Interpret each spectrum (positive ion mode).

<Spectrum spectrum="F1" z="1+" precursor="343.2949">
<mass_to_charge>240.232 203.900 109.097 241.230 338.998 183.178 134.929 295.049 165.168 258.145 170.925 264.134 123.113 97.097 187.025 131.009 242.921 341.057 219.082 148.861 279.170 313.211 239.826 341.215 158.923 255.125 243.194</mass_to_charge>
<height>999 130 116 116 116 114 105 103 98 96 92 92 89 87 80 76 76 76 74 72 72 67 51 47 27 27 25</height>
<assignment>"C15H30NO+" "" "" "C14H29N2O+" "" "" "" "" "" "" "" "" "" "" "" "" "" "" "" "" "" "" "" "" "" "" ""</assignment>
</Spectrum>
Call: Composition C19H39N2O3+; not identified further. Likely class: Carboxylic acids and derivatives. Estimated probability 0.98. It comes off at 4.9 min.

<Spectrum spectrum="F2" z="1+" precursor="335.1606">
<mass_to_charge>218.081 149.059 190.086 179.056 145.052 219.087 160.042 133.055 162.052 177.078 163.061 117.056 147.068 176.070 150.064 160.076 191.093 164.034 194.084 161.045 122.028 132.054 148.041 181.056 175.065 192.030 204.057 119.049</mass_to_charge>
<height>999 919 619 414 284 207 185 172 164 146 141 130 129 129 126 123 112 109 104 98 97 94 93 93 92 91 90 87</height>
<assignment>"C12H12NO3+" "C9H9O2+" "C11H12NO2+" "" "" "" "" "" "" "C7H13O5+" "C6H11O5+" "C5H9O3+" "" "C10H10NO2+" "" "C10H10NO+" "C8H15O5+" "C8H6NO3+" "" "C6H9O5+" "" "" "C8H6NO2+" "" "" "C9H6NO4+" "" "C8H7O+"</assignment>
</Spectrum>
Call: C17H23N2O5+; most likely C17H22N2O5 as [M+H]+. No structure assigned. Estimated probability 0.90. It comes off at 5.0 min.
Structure candidates for C17H22N2O5 [M+H]+, most likely first: COc1cc(OC)c2cc(C(=O)NC(C(=O)O)C(C)C)n(C)c2c1 (0.08); COc1ccc(OC)c2c1cc(C(=O)NC(C(=O)O)C(C)C)n2C (0.08); none of these (0.84)

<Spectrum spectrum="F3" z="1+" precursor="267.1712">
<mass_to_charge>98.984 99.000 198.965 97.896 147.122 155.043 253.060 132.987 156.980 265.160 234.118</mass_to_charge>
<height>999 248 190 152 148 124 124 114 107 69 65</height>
<assignment>"H4O4P+" "" "" "" "" "" "" "" "" "" ""</assignment>
</Spectrum>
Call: C12H28O4P+; most likely C12H27O4P as [M+H]+. No structure assigned. Likely class: Organic phosphoric acids and derivatives. Estimated probability 0.96. It comes off at 5.9 min.
Structure candidates for C12H27O4P [M+H]+, most likely first: Tributyl phosphate, CCCCOP(=O)(OCCCC)OCCCC (0.49); Triisobutyl phosphate, CC(C)COP(=O)(OCC(C)C)OCC(C)C (0.04); none of these (0.47)

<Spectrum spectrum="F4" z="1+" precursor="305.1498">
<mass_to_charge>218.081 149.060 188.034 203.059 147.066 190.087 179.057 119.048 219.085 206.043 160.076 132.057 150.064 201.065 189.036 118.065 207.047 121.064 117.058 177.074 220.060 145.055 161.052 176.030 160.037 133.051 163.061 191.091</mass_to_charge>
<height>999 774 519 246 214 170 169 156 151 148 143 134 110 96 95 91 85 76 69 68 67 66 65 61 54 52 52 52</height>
<assignment>"C12H12NO3+" "C9H9O2+" "C10H6NO3+" "" "C6H11O4+" "C11H12NO2+" "" "C8H7O+" "" "" "C10H10NO+" "" "" "C11H9N2O2+" "" "C8H8N+" "" "C8H9O+" "" "" "C11H10NO4+" "" "" "" "" "C5H9O4+" "" ""</assignment>
</Spectrum>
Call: C16H21N2O4+; most likely C16H20N2O4 as [M+H]+. No structure assigned. Likely class: Indoles and derivatives. Estimated probability 0.91. It comes off at 5.3 min.
Structure candidates for C16H20N2O4 [M+H]+, most likely first: (4,7-dimethoxy-1-methylindol-2-yl)-morpholin-4-ylmethanone, COc1ccc(OC)c2c1cc(C(=O)N1CCOCC1)n2C (0.29); none of these (0.71)

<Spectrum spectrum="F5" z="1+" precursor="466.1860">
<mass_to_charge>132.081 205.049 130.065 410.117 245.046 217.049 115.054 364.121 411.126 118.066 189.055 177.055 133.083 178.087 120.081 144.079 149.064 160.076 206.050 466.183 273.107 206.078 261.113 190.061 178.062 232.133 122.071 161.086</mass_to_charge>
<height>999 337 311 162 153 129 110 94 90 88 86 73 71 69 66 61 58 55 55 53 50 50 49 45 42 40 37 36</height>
<assignment>"C9H10N+" "C11H9O4+" "C9H8N+" "" "C13H9O5+" "C12H9O4+" "C9H7+" "C21H18NO5+" "" "C8H8N+" "C11H9O3+" "C10H9O3+" "" "C10H12NO2+" "C8H10N+" "" "" "C10H10NO+" "" "precursor" "" "" "C15H17O4+" "" "" "" "" ""</assignment>
</Spectrum>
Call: [M+H]+ of C26H27NO7; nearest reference CC1(C)CCc2c(cc(OCC(=O)NC(Cc3ccccc3)C(=O)O)c3c(C)cc(=O)oc23)O1, or a close isomer. (Organic acids and derivatives / Carboxylic acids and derivatives). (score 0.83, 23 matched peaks). It comes off at 5.2 min.

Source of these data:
Acquired on: maXis
Study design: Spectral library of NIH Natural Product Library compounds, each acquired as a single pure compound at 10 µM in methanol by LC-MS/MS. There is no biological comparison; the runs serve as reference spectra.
Run details: method: Bruker maXis qTOF, positive ESI, C18 reversed phase LC-MS/MS; run type: standard; material: natural product library compound MLS001162662
Data set: NIH Natural Products Library
Repository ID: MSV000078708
